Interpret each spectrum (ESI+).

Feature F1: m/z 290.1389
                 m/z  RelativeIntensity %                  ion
             129.070                    3 C10H9+ (C6H11NO4 lost)
             141.070                   21 C11H9+ (C5H11NO4 lost)
             143.086                    3 C11H11+ (C5H9NO4 lost)
             153.070                    2 C12H9+ (C4H11NO4 lost)
             154.078                    2           C12H10+•
             155.086                    7 C12H11+ (C4H9NO4 lost)
             167.086                   16 C13H11+ (C3H9NO4 lost)
             169.101                    4 C13H13+ (C3H7NO4 lost)
             170.097                    3 C12H12N+ (C4H8O4 lost)
             171.081                    2 C12H11O+ (C4H9NO3 lost)
             181.089                    2
             182.097                    8 C13H12N+ (C3H8O4 lost)
             184.112                    2 C13H14N+ (C3H6O4 lost)
             194.096                    3 C14H12N+ (C2H8O4 lost)
             196.112                    3 C14H14N+ (C2H6O4 lost)
             198.092                    5 C13H12NO+ (C3H8O3 lost)
             199.099                    2         C13H13NO+•
             200.107                    2 C13H14NO+ (C3H6O3 lost)
             212.107                    2 C14H14NO+ (C2H6O3 lost)
             213.091                    3 C14H13O2+ (C2H7NO2 lost)
             258.113                    7 C15H16NO3+ (CH4O lost)
             290.139                  100 C16H20NO4+ precursor
Interpretation: Ion formula C16H20NO4+; adduct and structure open. Estimated probability 1.00. Elutes at 67 s.

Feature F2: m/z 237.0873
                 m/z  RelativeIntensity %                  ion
              78.035                    2
              86.061                   18 C4H8NO+ (C7H5NO3 lost)
              94.066                    3
              96.045                   19 C5H6NO+ (C6H7NO3 lost)
             106.029                    2
             114.056                    4
             124.040                   39 C6H6NO2+ (C5H7NO2 lost)
             136.076                    4 C8H10NO+ (C3H3NO3 lost)
             146.060                    4
             174.055                    3
             183.912                    4
             191.082                  100 C10H11N2O2+ (CH2O2 lost)
             192.066                    3
             201.923                    2
             202.050                    2
             203.939                    2
             213.923                   12
             219.077                    2
             219.114                    7
             220.062                    1
             231.932                    1
             237.088                   39 C11H13N2O4+ precursor
Interpretation: Likely formula C11H12N2O4 ([M+H]+, ion C11H13N2O4+). Class: Carboxylic acids and derivatives. Estimated probability 0.97. Elutes at 72 s.
Candidates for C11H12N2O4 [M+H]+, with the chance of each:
  O=C(O)C1CC(O)CN1C(=O)c1ccccn1 0.11
  none of these 0.89

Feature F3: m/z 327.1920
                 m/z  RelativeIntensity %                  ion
              98.985                    3
             102.056                    7           C4H8NO2+
             110.097                   55            C7H12N+
             141.013                    2
             154.086                    9 C8H12NO2+ (C8H15NO3 lost)
             166.086                    4 C9H12NO2+ (C7H15NO3 lost)
             189.908                    2
             190.122                   12
             192.103                    4
             200.107                    3
             208.132                    3
             210.113                    8 C11H16NO3+ (C5H11NO2 lost)
             218.118                    9 C13H16NO2+ (C3H11NO3 lost)
             236.128                  100 C13H18NO3+ (C3H9NO2 lost)
             245.165                    4
             249.111                    3
             263.175                   29
             281.186                   72 C15H25N2O3+ (CH2O2 lost)
             308.276                    5
             309.059                    3
             309.181                   88 C16H25N2O4+ (H2O lost)
             327.192                   93 C16H27N2O5+ precursor
Interpretation: Likely formula C16H26N2O5 ([M+H]+, ion C16H27N2O5+). Estimated probability 0.87. Elutes at 77 s.

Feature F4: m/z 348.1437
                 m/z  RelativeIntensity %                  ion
             114.944                    1
             135.044                    1
             154.125                    1
             193.066                    3
             211.063                    2
             223.077                    2 C15H11O2+ (C3H11NO4 lost)
             237.077                    1
             238.086                    1
             249.077                    1
             250.087                    2 C16H12NO2+ (C2H10O4 lost)
             252.103                    4 C16H14NO2+ (C2H8O4 lost)
             262.086                    2
             280.097                   17 C17H14NO3+ (CH8O3 lost)
             295.046                    2
             295.083                    2
             295.119                    2
             298.108                   25 C17H16NO4+ (CH6O2 lost)
             312.123                    4 C18H18NO4+ (2 H2O lost)
             313.091                    3
             330.134                   39 C18H20NO5+ (H2O lost)
             348.145                  100 C18H22NO6+ precursor
Interpretation: Likely formula C18H21NO6 ([M+H]+, ion C18H22NO6+). Estimated probability 0.98. Elutes at 90 s.

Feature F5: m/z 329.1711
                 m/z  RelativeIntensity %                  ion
              84.082                    1
              86.061                    2
              88.040                    1
             112.076                   10           C6H10NO+
             130.086                    9 C6H12NO2+ (C9H13NO4 lost)
             140.071                    5 C7H10NO2+ (C8H15NO4 lost)
             158.081                  100 C7H12NO3+ (C8H13NO3 lost)
             169.865                    1
             265.155                    1
             283.165                   11 C14H23N2O4+ (CH2O2 lost)
             308.271                    2
             311.160                    8 C15H23N2O5+ (H2O lost)
             329.171                   29 C15H25N2O6+ precursor
Interpretation: Likely formula C15H24N2O6 ([M+H]+, ion C15H25N2O6+). Class: Carboxylic acids and derivatives. Estimated probability 0.95. Elutes at 90 s.

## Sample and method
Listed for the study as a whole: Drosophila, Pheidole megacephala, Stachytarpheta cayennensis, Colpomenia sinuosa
Instrument: Q Exactive
Run details: latitude and longitude as deposited: 21.63 N, 158.05 W; extract: methanol (100%); material: seawater dissolved organic matter; method: C18 reverse phase, positive mode, Q Exactive
Title: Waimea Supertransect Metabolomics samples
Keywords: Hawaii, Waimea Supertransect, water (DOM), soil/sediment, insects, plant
